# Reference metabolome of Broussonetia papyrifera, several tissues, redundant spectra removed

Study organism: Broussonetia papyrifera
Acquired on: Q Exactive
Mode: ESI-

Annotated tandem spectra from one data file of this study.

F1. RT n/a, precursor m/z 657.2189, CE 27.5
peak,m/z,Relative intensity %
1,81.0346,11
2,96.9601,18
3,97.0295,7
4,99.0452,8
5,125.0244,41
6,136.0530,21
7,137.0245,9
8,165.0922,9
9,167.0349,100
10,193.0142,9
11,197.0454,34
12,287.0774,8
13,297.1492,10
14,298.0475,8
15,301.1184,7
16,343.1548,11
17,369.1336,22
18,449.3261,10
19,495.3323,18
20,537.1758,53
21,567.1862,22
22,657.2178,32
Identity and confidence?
Likely formula C33H38O14 ([M-H]-, ion C33H37O14-). Confidence 0.96.
Annotated peaks: m/z 81.0346 C5H5O- | m/z 97.0295 C5H5O2- | m/z 99.0452 C5H7O2- | m/z 125.0244 C6H5O3- | m/z 136.0530 C8H8O2-• | m/z 137.0245 C7H5O3- | m/z 165.0922 C10H13O2- | m/z 167.0349 C8H7O4- | m/z 193.0142 C9H5O5- | m/z 197.0454 C9H9O5- | m/z 287.0774 C12H15O8- | m/z 657.2178 C33H37O14- (precursor)

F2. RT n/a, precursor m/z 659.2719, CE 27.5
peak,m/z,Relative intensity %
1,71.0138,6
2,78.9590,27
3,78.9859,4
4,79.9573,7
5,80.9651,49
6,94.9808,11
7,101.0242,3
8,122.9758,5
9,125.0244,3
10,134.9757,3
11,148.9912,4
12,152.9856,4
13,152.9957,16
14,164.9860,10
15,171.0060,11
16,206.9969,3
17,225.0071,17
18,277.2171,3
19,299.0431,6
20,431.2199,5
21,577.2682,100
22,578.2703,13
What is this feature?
Unassigned.

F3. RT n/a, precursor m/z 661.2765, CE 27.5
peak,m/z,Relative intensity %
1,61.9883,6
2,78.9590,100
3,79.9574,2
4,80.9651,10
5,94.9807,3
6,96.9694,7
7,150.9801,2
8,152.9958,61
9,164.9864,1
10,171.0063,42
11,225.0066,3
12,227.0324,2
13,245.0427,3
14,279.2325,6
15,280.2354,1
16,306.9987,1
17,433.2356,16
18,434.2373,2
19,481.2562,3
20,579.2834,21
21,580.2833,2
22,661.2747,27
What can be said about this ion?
No annotation.

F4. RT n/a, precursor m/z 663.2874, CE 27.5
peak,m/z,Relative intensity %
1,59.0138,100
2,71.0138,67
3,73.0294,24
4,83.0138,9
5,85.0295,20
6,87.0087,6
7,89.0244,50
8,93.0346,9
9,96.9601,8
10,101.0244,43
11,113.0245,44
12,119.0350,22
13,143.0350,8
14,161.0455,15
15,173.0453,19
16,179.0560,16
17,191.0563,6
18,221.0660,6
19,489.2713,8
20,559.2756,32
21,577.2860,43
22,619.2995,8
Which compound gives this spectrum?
Likely formula C30H48O16 ([M-H]-, ion C30H47O16-). Confidence 0.96.
Annotated peaks: m/z 59.0138 C2H3O2- | m/z 71.0138 C3H3O2- | m/z 73.0294 C3H5O2- | m/z 83.0138 C4H3O2- | m/z 85.0295 C4H5O2- | m/z 87.0087 C3H3O3- | m/z 89.0244 C3H5O3- | m/z 93.0346 C6H5O- | m/z 101.0244 C4H5O3- | m/z 113.0245 C5H5O3- | m/z 119.0350 C4H7O4- | m/z 143.0350 C6H7O4- | m/z 161.0455 C6H9O5- | m/z 173.0453 C7H9O5- | m/z 179.0560 C6H11O6- | m/z 191.0563 C7H11O6- | m/z 489.2713 C24H41O10- | m/z 619.2995 C29H47O14- loss of CO2

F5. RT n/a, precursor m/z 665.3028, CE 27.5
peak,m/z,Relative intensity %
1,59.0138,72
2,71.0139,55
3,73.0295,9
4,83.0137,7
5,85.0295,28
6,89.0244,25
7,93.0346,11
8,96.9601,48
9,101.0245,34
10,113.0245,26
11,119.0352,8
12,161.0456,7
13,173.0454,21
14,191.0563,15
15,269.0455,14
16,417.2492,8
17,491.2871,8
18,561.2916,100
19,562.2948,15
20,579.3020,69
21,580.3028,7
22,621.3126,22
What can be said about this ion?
Likely formula C30H50O16 ([M-H]-, ion C30H49O16-). Confidence 0.93.
Annotated peaks: m/z 59.0138 C2H3O2- | m/z 71.0139 C3H3O2- | m/z 73.0295 C3H5O2- | m/z 83.0137 C4H3O2- | m/z 85.0295 C4H5O2- | m/z 89.0244 C3H5O3- | m/z 93.0346 C6H5O- | m/z 101.0245 C4H5O3- | m/z 113.0245 C5H5O3- | m/z 119.0352 C4H7O4- | m/z 161.0456 C6H9O5- | m/z 173.0454 C7H9O5- | m/z 191.0563 C7H11O6- | m/z 269.0455 C15H9O5- | m/z 491.2871 C24H43O10- | m/z 561.2916 C27H45O12-

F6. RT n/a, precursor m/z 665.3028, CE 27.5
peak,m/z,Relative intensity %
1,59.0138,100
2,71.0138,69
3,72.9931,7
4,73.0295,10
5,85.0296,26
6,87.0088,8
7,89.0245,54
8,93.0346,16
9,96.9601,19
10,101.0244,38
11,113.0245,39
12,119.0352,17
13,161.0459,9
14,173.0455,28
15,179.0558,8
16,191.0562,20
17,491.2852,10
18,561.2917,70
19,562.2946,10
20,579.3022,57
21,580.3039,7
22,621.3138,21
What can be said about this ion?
Likely formula C30H50O16 ([M-H]-, ion C30H49O16-). Confidence 0.93.
Annotated peaks: m/z 59.0138 C2H3O2- | m/z 71.0138 C3H3O2- | m/z 72.9931 C2HO3- | m/z 73.0295 C3H5O2- | m/z 85.0296 C4H5O2- | m/z 87.0088 C3H3O3- | m/z 89.0245 C3H5O3- | m/z 93.0346 C6H5O- | m/z 101.0244 C4H5O3- | m/z 113.0245 C5H5O3- | m/z 119.0352 C4H7O4- | m/z 161.0459 C6H9O5- | m/z 173.0455 C7H9O5- | m/z 179.0558 C6H11O6- | m/z 191.0562 C7H11O6- | m/z 561.2917 C27H45O12- | m/z 579.3022 C27H47O13- loss of C3H2O3 | m/z 621.3138 C29H49O14- loss of CO2

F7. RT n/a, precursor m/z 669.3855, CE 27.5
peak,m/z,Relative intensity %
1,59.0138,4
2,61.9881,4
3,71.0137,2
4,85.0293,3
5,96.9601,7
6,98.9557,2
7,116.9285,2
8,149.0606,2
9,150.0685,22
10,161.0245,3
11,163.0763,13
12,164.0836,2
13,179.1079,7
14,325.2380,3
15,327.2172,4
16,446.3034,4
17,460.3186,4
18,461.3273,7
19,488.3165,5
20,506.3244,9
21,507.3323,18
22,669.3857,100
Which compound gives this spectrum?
Ion formula C35H57O12-; adduct and structure open. Confidence 0.98.
Annotated peaks: m/z 59.0138 C2H3O2- | m/z 71.0137 C3H3O2- | m/z 85.0293 C4H5O2- | m/z 149.0606 C9H9O2- | m/z 150.0685 C9H10O2-• | m/z 161.0245 C9H5O3- | m/z 163.0763 C10H11O2- | m/z 179.1079 C11H15O2- | m/z 461.3273 C28H45O5- | m/z 488.3165 C29H44O6-• | m/z 669.3857 C35H57O12- (precursor)

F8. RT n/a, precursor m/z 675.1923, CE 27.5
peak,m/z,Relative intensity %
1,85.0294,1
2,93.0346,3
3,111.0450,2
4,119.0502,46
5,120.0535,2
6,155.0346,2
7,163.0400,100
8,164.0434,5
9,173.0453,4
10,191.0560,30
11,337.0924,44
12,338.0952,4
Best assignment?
Ion formula C32H35O16-; adduct and structure open. Confidence 1.00.
Annotated peaks: m/z 119.0502 C8H7O- | m/z 163.0400 C9H7O3- | m/z 173.0453 C7H9O5- | m/z 191.0560 C7H11O6-

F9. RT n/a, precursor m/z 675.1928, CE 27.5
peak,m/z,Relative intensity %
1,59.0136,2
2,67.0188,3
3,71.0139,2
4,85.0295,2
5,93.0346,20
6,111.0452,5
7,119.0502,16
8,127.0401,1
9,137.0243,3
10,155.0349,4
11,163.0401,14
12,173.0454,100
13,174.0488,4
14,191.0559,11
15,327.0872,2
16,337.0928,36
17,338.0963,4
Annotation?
Ion formula C32H35O16-; adduct and structure open. Confidence 0.95.
Annotated peaks: m/z 93.0346 C6H5O- | m/z 111.0452 C6H7O2- | m/z 119.0502 C8H7O- | m/z 155.0349 C7H7O4- | m/z 163.0401 C9H7O3- | m/z 173.0454 C7H9O5- | m/z 191.0559 C7H11O6-

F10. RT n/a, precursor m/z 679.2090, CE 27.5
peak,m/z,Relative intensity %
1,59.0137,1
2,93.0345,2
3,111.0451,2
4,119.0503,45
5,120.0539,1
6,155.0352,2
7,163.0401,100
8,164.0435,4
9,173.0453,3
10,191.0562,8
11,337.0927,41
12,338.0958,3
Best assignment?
Formula C28H31F3N8O9 ([M-H]-), rings plus double bonds: 16. No structure assigned.
Annotated peaks: m/z 119.0503 C8H7O- | m/z 163.0401 C9H7O3-

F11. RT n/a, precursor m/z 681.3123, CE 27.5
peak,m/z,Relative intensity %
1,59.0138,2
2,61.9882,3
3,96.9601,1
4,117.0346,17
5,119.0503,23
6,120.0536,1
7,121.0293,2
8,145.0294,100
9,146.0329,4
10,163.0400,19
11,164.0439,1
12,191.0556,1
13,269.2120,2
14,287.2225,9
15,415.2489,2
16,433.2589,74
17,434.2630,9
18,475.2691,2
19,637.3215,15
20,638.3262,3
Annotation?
Likely formula C34H50O14 ([M-H]-, ion C34H49O14-). Confidence 0.97.
Annotated peaks: m/z 117.0346 C8H5O- | m/z 119.0503 C8H7O- | m/z 145.0294 C9H5O2- | m/z 163.0400 C9H7O3-

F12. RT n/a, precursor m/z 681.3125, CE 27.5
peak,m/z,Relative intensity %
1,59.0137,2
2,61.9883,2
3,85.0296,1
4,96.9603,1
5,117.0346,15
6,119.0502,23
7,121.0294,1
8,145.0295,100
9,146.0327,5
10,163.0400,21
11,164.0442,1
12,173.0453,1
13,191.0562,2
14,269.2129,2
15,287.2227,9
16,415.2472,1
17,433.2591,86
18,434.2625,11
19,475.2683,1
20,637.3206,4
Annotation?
Likely formula C34H50O14 ([M-H]-, ion C34H49O14-). Confidence 0.97.
Annotated peaks: m/z 117.0346 C8H5O- | m/z 119.0502 C8H7O- | m/z 145.0295 C9H5O2- | m/z 163.0400 C9H7O3- | m/z 287.2227 C16H31O4-

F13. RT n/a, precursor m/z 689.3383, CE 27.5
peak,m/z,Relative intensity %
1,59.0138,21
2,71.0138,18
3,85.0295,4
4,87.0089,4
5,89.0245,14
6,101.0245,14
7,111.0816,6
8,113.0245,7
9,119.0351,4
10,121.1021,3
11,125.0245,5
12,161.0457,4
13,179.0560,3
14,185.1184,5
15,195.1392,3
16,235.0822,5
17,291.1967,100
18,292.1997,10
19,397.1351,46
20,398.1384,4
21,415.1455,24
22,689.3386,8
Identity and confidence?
Ion formula C33H53O15-; adduct and structure open. Confidence 0.96.
Annotated peaks: m/z 59.0138 C2H3O2- | m/z 71.0138 C3H3O2- | m/z 89.0245 C3H5O3- | m/z 101.0245 C4H5O3- | m/z 111.0816 C7H11O- | m/z 113.0245 C5H5O3- | m/z 119.0351 C4H7O4- | m/z 125.0245 C6H5O3- | m/z 185.1184 C10H17O3- | m/z 235.0822 C9H15O7- | m/z 291.1967 C18H27O3- | m/z 397.1351 C15H25O12- | m/z 689.3386 C33H53O15- (precursor)

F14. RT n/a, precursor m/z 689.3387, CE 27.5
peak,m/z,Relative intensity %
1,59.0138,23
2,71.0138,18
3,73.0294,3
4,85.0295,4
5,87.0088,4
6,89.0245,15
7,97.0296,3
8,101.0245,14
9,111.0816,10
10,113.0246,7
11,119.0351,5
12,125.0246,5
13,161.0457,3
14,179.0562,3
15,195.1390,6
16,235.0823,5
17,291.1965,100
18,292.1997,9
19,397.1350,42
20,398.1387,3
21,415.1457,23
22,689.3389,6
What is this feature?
Ion formula C33H53O15-; adduct and structure open. Class: Fatty Acyls. Confidence 0.96.
Annotated peaks: m/z 59.0138 C2H3O2- | m/z 71.0138 C3H3O2- | m/z 89.0245 C3H5O3- | m/z 101.0245 C4H5O3- | m/z 111.0816 C7H11O- | m/z 113.0246 C5H5O3- | m/z 119.0351 C4H7O4- | m/z 125.0246 C6H5O3- | m/z 195.1390 C12H19O2- | m/z 235.0823 C9H15O7- | m/z 291.1965 C18H27O3- | m/z 415.1457 C15H27O13- | m/z 689.3389 C33H53O15- (precursor)

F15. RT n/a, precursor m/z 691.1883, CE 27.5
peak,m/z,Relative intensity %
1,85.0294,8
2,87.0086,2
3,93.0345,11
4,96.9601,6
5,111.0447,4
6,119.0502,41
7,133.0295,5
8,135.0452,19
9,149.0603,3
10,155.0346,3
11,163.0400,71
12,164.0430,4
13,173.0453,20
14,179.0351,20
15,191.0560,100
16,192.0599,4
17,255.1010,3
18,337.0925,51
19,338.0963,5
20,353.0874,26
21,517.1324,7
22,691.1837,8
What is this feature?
Ion formula C32H35O17-; adduct and structure open. Class: Organooxygen compounds. Confidence 0.97.
Annotated peaks: m/z 85.0294 C4H5O2- | m/z 93.0345 C6H5O- | m/z 111.0447 C6H7O2- | m/z 119.0502 C8H7O- | m/z 133.0295 C8H5O2- | m/z 135.0452 C8H7O2- | m/z 163.0400 C9H7O3- | m/z 173.0453 C7H9O5- | m/z 179.0351 C9H7O4- | m/z 191.0560 C7H11O6- | m/z 691.1837 C32H35O17- (precursor)

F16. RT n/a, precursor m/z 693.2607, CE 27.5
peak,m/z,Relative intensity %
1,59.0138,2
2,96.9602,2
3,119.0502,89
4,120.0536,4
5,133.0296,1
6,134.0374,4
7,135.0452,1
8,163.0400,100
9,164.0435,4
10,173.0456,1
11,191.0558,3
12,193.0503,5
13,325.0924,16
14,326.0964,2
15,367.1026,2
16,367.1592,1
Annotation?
Unassigned.

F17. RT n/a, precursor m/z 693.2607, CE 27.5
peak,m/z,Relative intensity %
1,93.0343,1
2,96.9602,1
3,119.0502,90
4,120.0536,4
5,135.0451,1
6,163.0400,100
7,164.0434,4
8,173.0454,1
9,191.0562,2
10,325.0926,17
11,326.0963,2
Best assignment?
No annotation.

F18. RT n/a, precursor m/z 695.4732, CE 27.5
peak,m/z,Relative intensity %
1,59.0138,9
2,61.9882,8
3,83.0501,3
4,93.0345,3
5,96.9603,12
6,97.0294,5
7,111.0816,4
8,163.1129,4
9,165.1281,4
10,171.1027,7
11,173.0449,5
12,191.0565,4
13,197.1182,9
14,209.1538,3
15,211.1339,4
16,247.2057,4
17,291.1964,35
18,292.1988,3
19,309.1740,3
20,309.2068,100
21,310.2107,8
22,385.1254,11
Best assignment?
No annotation.

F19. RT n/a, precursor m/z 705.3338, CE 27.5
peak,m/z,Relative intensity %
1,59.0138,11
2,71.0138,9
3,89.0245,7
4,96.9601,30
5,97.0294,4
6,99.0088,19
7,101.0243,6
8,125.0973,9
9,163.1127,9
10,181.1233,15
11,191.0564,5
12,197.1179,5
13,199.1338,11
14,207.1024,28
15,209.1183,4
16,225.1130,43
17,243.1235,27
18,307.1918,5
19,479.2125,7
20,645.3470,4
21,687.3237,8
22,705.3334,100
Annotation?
Likely formula C33H54O16 ([M-H]-, ion C33H53O16-). Confidence 0.96.
Annotated peaks: m/z 59.0138 C2H3O2- | m/z 71.0138 C3H3O2- | m/z 89.0245 C3H5O3- | m/z 97.0294 C5H5O2- | m/z 99.0088 C4H3O3- | m/z 101.0243 C4H5O3- | m/z 125.0973 C8H13O- | m/z 163.1127 C11H15O- | m/z 181.1233 C11H17O2- | m/z 191.0564 C7H11O6- | m/z 199.1338 C11H19O3- | m/z 207.1024 C12H15O3- | m/z 209.1183 C12H17O3- | m/z 225.1130 C12H17O4- | m/z 307.1918 C18H27O4- | m/z 687.3237 C33H51O15- loss of H2O | m/z 705.3334 C33H53O16- (precursor)

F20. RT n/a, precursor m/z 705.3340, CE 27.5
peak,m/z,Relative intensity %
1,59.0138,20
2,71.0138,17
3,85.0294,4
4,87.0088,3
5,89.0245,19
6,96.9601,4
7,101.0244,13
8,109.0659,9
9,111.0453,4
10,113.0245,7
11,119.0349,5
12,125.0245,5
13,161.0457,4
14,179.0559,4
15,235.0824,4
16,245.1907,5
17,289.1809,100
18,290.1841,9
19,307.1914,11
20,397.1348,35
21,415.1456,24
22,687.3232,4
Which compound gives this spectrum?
Ion formula C33H53O16-; adduct and structure open. Confidence 0.97.
Annotated peaks: m/z 59.0138 C2H3O2- | m/z 71.0138 C3H3O2- | m/z 85.0294 C4H5O2- | m/z 89.0245 C3H5O3- | m/z 101.0244 C4H5O3- | m/z 109.0659 C7H9O- | m/z 113.0245 C5H5O3- | m/z 119.0349 C4H7O4- | m/z 125.0245 C6H5O3- | m/z 179.0559 C6H11O6- | m/z 235.0824 C9H15O7- | m/z 289.1809 C18H25O3-

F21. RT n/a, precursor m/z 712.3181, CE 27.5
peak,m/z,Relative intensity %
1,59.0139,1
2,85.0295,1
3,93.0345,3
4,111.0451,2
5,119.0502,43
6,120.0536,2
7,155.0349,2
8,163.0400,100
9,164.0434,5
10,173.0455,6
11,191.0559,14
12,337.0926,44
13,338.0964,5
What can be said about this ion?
No confident match or formula.

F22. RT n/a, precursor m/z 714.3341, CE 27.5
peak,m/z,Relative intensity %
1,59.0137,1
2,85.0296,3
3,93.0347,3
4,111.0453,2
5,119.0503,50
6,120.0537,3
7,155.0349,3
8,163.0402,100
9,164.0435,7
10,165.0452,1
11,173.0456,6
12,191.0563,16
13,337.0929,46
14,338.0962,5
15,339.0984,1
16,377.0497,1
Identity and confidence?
Not annotated.

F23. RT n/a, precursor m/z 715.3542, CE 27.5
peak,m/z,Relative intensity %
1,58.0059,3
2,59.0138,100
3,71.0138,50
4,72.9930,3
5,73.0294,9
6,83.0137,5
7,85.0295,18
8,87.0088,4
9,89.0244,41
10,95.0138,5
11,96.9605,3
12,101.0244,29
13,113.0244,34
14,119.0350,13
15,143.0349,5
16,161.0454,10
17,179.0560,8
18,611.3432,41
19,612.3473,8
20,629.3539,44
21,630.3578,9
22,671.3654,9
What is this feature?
Likely formula C35H56O15 ([M-H]-, ion C35H55O15-). Confidence 0.97.
Annotated peaks: m/z 59.0138 C2H3O2- | m/z 71.0138 C3H3O2- | m/z 73.0294 C3H5O2- | m/z 83.0137 C4H3O2- | m/z 85.0295 C4H5O2- | m/z 89.0244 C3H5O3- | m/z 95.0138 C5H3O2- | m/z 101.0244 C4H5O3- | m/z 113.0244 C5H5O3- | m/z 119.0350 C4H7O4- | m/z 143.0349 C6H7O4- | m/z 161.0454 C6H9O5- | m/z 179.0560 C6H11O6- | m/z 671.3654 C34H55O13- loss of CO2

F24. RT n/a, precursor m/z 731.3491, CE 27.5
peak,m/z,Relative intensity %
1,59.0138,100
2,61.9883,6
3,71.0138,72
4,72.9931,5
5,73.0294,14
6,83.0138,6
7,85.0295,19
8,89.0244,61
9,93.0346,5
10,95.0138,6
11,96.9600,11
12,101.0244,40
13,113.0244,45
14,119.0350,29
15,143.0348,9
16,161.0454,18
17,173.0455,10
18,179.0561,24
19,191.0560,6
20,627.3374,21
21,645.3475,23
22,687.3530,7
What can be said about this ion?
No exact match. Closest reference: a known compound, C=C1C(OC2OC(CO)C(O)C(O)C2O)CC2C(C)(C)C(O)CCC2(C)C1CCC(C)=CCOC(=O)CC(=O)O ([M-H]- 569.2967), shifted by +162.0528 (+C6H10O5). That gives C35H56O16 ([M-H]-). Treat the relationship as a lead only.
Annotated peaks: m/z 59.0138 C2H3O2- | m/z 71.0138 C3H3O2- | m/z 73.0294 C3H5O2- | m/z 83.0138 C4H3O2- | m/z 85.0295 C4H5O2- | m/z 89.0244 C3H5O3- | m/z 95.0138 C5H3O2- | m/z 101.0244 C4H5O3- | m/z 113.0244 C5H5O3- | m/z 119.0350 C4H7O4- | m/z 143.0348 C6H7O4- | m/z 161.0454 C6H9O5-

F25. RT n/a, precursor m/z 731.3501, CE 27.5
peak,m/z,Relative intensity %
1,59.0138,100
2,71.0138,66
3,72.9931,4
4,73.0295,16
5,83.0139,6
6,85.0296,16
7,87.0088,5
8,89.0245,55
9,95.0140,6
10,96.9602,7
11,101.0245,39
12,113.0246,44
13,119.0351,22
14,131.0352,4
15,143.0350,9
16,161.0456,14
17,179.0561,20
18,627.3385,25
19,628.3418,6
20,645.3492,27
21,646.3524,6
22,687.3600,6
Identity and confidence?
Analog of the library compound (C=C1C(OC2OC(CO)C(O)C(O)C2O)CC2C(C)(C)C(O)CCC2(C)C1CCC(C)=CCOC(=O)CC(=O)O); mass difference +162.0528, +C6H10O5. That gives C35H56O16 ([M-H]-). Probably a hexose added (glycoside); the site is not known. Treat the relationship as a lead only.
Annotated peaks: m/z 59.0138 C2H3O2- | m/z 71.0138 C3H3O2- | m/z 73.0295 C3H5O2- | m/z 83.0139 C4H3O2- | m/z 85.0296 C4H5O2- | m/z 87.0088 C3H3O3- | m/z 89.0245 C3H5O3- | m/z 95.0140 C5H3O2- | m/z 101.0245 C4H5O3- | m/z 113.0246 C5H5O3- | m/z 119.0351 C4H7O4- | m/z 143.0350 C6H7O4- | m/z 161.0456 C6H9O5- | m/z 645.3492 C32H53O13- loss of C3H2O3
